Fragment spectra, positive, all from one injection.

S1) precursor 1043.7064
184.0749 | 100.0 C5H15NO4P+; 185.0783 | 6.4; 504.3449 | 2.1; 522.3541 | 52.2; 523.3574 | 15.2; 524.3588 | 2.4; 1043.7106 | 5.1 C52H105N2O14P2+ precursor
Interpretation: Ion formula C52H105N2O14P2+; adduct and structure open. Likely class: Glycerophospholipids. Estimated probability 0.90. Retention time: 6.1 min.

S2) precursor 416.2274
102.0981 | 9.3; 115.0439 | 6.0; 116.0744 | 4.7; 123.1212 | 24.2; 145.0520 | 19.9 C9H7NO+•; 159.0707 | 15.8; 202.1097 | 100.0 C9H16NO4+; 203.1150 | 5.4; 216.1241 | 88.2 C10H18NO4+; 217.1331 | 3.9; 228.1227 | 8.7 C11H18NO4+; 242.1389 | 8.1 C12H20NO4+; 243.1405 | 6.0; 416.2295 | 15.7 C20H34NO8+ precursor
Interpretation: Likely formula C20H33NO8 ([M+H]+, ion C20H34NO8+). Estimated probability 0.94. Retention time: 2.8 min.
Possible structures for C20H33NO8 [M+H]+ (probability): COC(=O)CCC(=O)OCCN1C(C)(C)CC(OC(=O)CCC(=O)O)CC1(C)C (in silico): 0.17 | something else: 0.83

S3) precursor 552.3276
104.1123 | 21.6; 125.0040 | 5.0; 184.0751 | 100.0 C5H15NO4P+; 185.0791 | 7.8; 256.0986 | 2.1; 258.1121 | 2.7; 312.1239 | 2.6; 446.2274 | 2.0; 464.2358 | 11.1; 465.2393 | 2.0; 518.3313 | 2.3
Interpretation: Likely formula C26H50NO9P ([M+H]+, ion C26H51NO9P+). Likely class: Glycerophospholipids. Estimated probability 0.98. Retention time: 5.0 min.

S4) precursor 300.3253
115.1373 | 8.0; 123.0798 | 7.5; 184.2128 | 5.7; 198.2283 | 11.0; 200.0649 | 5.9; 240.2690 | 13.7 C16H34N+; 241.0998 | 5.4; 254.2851 | 100.0 C17H36N+; 255.2881 | 20.3; 257.1073 | 6.4; 298.3403 | 14.8
Interpretation: Ion formula C19H42NO+; adduct and structure open. Estimated probability 1.00. Retention time: 9.4 min.

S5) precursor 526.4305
125.0070 | 4.1; 133.0889 | 100.0; 152.1017 | 4.5; 177.1137 | 47.2; 178.1178 | 3.9; 181.1277 | 3.9; 184.0743 | 9.9; 195.1234 | 5.1 C8H19O5+; 221.1389 | 10.1; 239.1487 | 11.1 C10H23O6+; 283.1702 | 10.7; 296.3282 | 5.7; 327.2002 | 49.6; 328.2001 | 13.3 C13H30NO8+
Interpretation: Ion formula C27H60NO8+; adduct and structure open. Likely class: Organooxygen compounds. Estimated probability 0.98. Retention time: 7.0 min.

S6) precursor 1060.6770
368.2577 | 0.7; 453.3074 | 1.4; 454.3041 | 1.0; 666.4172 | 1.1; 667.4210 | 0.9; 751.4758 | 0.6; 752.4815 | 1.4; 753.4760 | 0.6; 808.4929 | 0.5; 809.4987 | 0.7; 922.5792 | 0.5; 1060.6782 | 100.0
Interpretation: Likely formula C50H91N11O12 ([M+Na]+, ion C50H91N11NaO12+). Likely class: Polypeptides. Another ion of the same compound would help confirm this. Estimated probability 0.90. Retention time: 6.2 min.

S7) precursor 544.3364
104.1122 | 2.9; 121.1059 | 3.1; 146.9847 | 100.0 C4H4O4P+; 147.9883 | 2.7; 164.9942 | 4.7 C2H7NaO5P+; 184.0744 | 4.4; 240.1005 | 3.8; 265.2528 | 4.2; 339.2884 | 85.8 C19H40NaO3+; 340.2920 | 20.9; 361.2703 | 4.1; 485.2634 | 55.7 C23H43NaO7P+; 486.2671 | 13.6; 544.3373 | 14.7 C26H52NNaO7P+ precursor
Interpretation: Likely formula C26H52NO7P ([M+Na]+, ion C26H52NNaO7P+). Likely class: Glycerophospholipids. Estimated probability 0.97. Retention time: 6.0 min.

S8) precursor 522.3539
104.1126 | 7.7; 184.0746 | 100.0 C5H15NO4P+; 184.1717 | 8.7 C11H22NO+; 185.0783 | 6.0; 200.1039 | 8.0; 212.1660 | 37.2 C12H22NO2+; 269.1853 | 34.7; 270.1895 | 7.1; 271.1400 | 7.6; 271.1754 | 6.3; 299.1698 | 11.5; 340.2574 | 7.5; 356.1911 | 8.3; 368.2534 | 10.7
Interpretation: Ion formula C26H53NO7P+; adduct and structure open. Likely class: Glycerophospholipids. Estimated probability 0.98. Retention time: 6.2 min.

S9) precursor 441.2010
117.0391 | 6.5; 145.0313 | 29.5; 146.0342 | 2.2; 149.0688 | 3.5; 159.0688 | 3.8; 177.0566 | 100.0 C10H9O3+; 178.0591 | 14.4; 202.1109 | 2.3; 265.1543 | 12.6 C14H21N2O3+; 266.1573 | 2.2; 439.2662 | 2.0
Interpretation: Formula C24H28N2O6, ion [M+H]+. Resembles Diferuloyl putrescine (COc1cc(C=CC(=O)NCCCCNC(=O)C=Cc2ccc(O)c(OC)c2)ccc1O) but not peak for peak; possibly an isomer. (Benzenoids > Phenols). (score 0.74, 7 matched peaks). Retention time: 3.7 min.

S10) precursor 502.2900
120.9702 | 6.2 C2H2O4P+; 146.0000 | 3.5 C4H5NO3P+; 195.0052 | 24.0; 339.2901 | 52.8; 340.2906 | 10.9; 361.2698 | 6.1; 379.2838 | 5.6 C21H40NaO4+; 441.2357 | 10.2; 442.2379 | 3.8; 459.2475 | 100.0 C21H41NaO7P+; 460.2479 | 25.2 C20H40NNaO7P+; 461.2515 | 3.7; 475.2154 | 4.8; 502.2875 | 10.3 C23H46NNaO7P+ precursor
Interpretation: Lipid LPE 18:1 (C23H46NO7P, [M+Na]+), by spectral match. Double-bond position and branching are not determined. Retention time: 6.1 min.

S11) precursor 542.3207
104.1117 | 31.6; 105.1152 | 2.4; 146.9842 | 27.2 C4H4O4P+; 184.0748 | 5.9; 337.2056 | 2.6; 337.2728 | 17.4 C19H38NaO3+; 338.2792 | 4.2; 439.2200 | 3.0; 473.2004 | 2.0; 483.2474 | 100.0 C23H41NaO7P+; 484.2504 | 24.1; 485.2491 | 3.6; 542.3190 | 9.7 C26H50NNaO7P+ precursor
Interpretation: Likely formula C26H50NO7P ([M+Na]+, ion C26H50NNaO7P+). Estimated probability 0.99. Retention time: 5.8 min.

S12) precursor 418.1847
143.0533 | 14.3; 223.0406 | 3.2; 232.0610 | 7.7 C12H10NO4+; 236.1224 | 3.6; 251.1439 | 14.8 C18H19O+; 272.0981 | 3.3; 297.1488 | 100.0 C19H21O3+; 298.1526 | 19.0; 326.1759 | 4.3 C20H24NO3+; 327.1708 | 3.8; 354.1687 | 27.2 C18H26O7+•; 355.1786 | 4.9; 372.1794 | 20.3; 400.1790 | 4.0 C22H26NO6+
Interpretation: Ion formula C22H28NO7+; adduct and structure open. Estimated probability 0.97. Retention time: 3.9 min.

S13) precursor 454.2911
98.9896 | 4.2; 155.0122 | 2.7; 173.0222 | 3.4; 239.2355 | 5.4; 240.2384 | 2.5; 256.1245 | 2.7; 257.2483 | 7.3 C16H33O2+; 282.2800 | 18.8 C18H36NO+; 283.2808 | 5.1; 313.2349 | 5.9; 313.2737 | 100.0 C19H37O3+; 314.2769 | 23.4; 315.2794 | 3.0
Interpretation: Lipid: LPE 16:0 (C21H44NO7P, [M+H]+). Retention time: 6.0 min.

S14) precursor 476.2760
95.0853 | 6.8 C7H11+; 107.0885 | 5.7; 109.1057 | 11.8; 121.1046 | 17.9; 123.1198 | 5.5; 135.0845 | 10.1; 135.1200 | 10.4; 147.1193 | 12.9; 149.0938 | 5.6; 201.1615 | 5.6; 259.0460 | 6.9; 304.2646 | 6.4 C20H34NO+; 335.2567 | 100.0; 336.2606 | 21.7
Interpretation: Lipid: LPE 18:3 (C23H42NO7P, [M+H]+). Retention time: 5.4 min.

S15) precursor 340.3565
95.0914 | 1.1; 97.1080 | 3.1; 98.1031 | 1.5; 140.1435 | 0.9 C9H18N+; 168.1798 | 0.6; 228.2341 | 0.5 C14H30NO+; 266.2885 | 0.6; 284.2946 | 0.7 C18H38NO+; 322.3479 | 11.3 C22H44N+; 323.3499 | 3.2; 338.3436 | 1.2; 340.3569 | 100.0 C22H46NO+ precursor
Interpretation: Likely formula C22H45NO ([M+H]+, ion C22H46NO+). Estimated probability 0.91. Retention time: 9.5 min.
Possible structures for C22H45NO [M+H]+ (probability): 2-[[(Z)-icos-11-enyl]amino]ethanol, CCCCCCCCC=CCCCCCCCCCCNCCO: 0.28 | 3-(nonadec-1-enylamino)propan-1-ol, CCCCCCCCCCCCCCCCCC=CNCCCO: 0.06 | CCCCCCCCCCCCCCCCC1CCC(O)C(C)N1 (in silico): 0.03 | something else: 0.63

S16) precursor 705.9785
225.1650 | 5.7; 477.9922 | 7.3; 505.7975 | 6.9; 518.0016 | 7.2; 540.0068 | 8.3; 582.0068 | 11.9; 602.0212 | 46.1; 622.0293 | 13.7 C19H21KNO20+; 637.9623 | 6.0; 644.0121 | 100.0 C19H22FKO19S+•; 645.0101 | 31.3 C18H21FKNO19S+•; 685.9673 | 11.3; 698.0085 | 5.9; 705.9811 | 42.5 C19H22FKNO20S2+ precursor
Interpretation: Formula C19H22FNO20S2 ([M+K]+), rings plus double bonds: 9. No structure assigned. Retention time: 13.3 min.

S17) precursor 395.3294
157.1037 | 84.9; 169.1042 | 46.9; 171.1187 | 39.8 C13H15+; 183.1177 | 53.7 C14H15+; 185.1341 | 80.8 C14H17+; 197.1352 | 67.9; 199.1504 | 53.8 C15H19+; 209.1324 | 38.7 C16H17+; 211.1490 | 100.0 C16H19+; 213.1653 | 35.1 C16H21+; 223.1506 | 37.7 C17H19+; 225.1651 | 76.8 C17H21+; 239.1789 | 36.1; 251.1786 | 41.5
Interpretation: Ion formula C28H43O+; adduct and structure open. Likely class: Steroids and steroid derivatives. Estimated probability 1.00. Retention time: 7.9 min.
Possible structures (probability): Cerevisterol, CC(C)C(C)C=CC(C)C1CCC2C3=CC(O)C4(O)CC(O)CCC4(C)C3CCC21C as [M+H-2H2O]+: 0.21 | ergosta-5,7,22,24(28)-tetraen-3beta-ol, C=C(C=CC(C)C1CCC2C3=CC=C4CC(O)CCC4(C)C3CCC21C)C(C)C as [M+H]+: 0.14 | 2beta,3beta,12alpha-trihydroxyergosta-7,22-diene, CC(C)C(C)C=CC(C)C1CCC2C3=CCC4CC(O)C(O)CC4(C)C3CC(O)C21C as [M+H-2H2O]+: 0.06 | something else: 0.59

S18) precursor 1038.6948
269.1896 | 16.8; 368.2539 | 60.4; 369.2599 | 14.9; 453.3061 | 100.0; 454.3076 | 30.8; 510.3354 | 19.3; 567.3488 | 48.3; 568.3516 | 12.6; 666.4185 | 49.7; 667.4243 | 22.4; 751.4712 | 41.3; 752.4839 | 16.2; 808.4910 | 18.6; 921.5786 | 16.5 C44H77N10O11+
Interpretation: Likely formula C50H91N11O12 ([M+H]+, ion C50H92N11O12+). Likely class: Polypeptides. Estimated probability 0.97. Retention time: 6.3 min.
Possible structures for C50H91N11O12 [M+H]+ (probability): CCCCCCCC(=O)NC(C)(C)C(=O)NCC(=O)NC(C(=O)NC(C)(C)C(=O)NCC(=O)NCC(=O)NC(C(=O)NC(C)(C)C(=O)NCC(=O)NC(C(=O)NC(CO)CC(C)C)C(C)CC)C(C)C)C(C)C: 0.48 | something else: 0.52

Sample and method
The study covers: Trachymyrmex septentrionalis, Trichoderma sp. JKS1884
MS platform: maXis
Run details: time: day 0; treatment: Trichoderma sp. JKS1884; extract: dichloromethane:methanol 2:1; material: ants
Title: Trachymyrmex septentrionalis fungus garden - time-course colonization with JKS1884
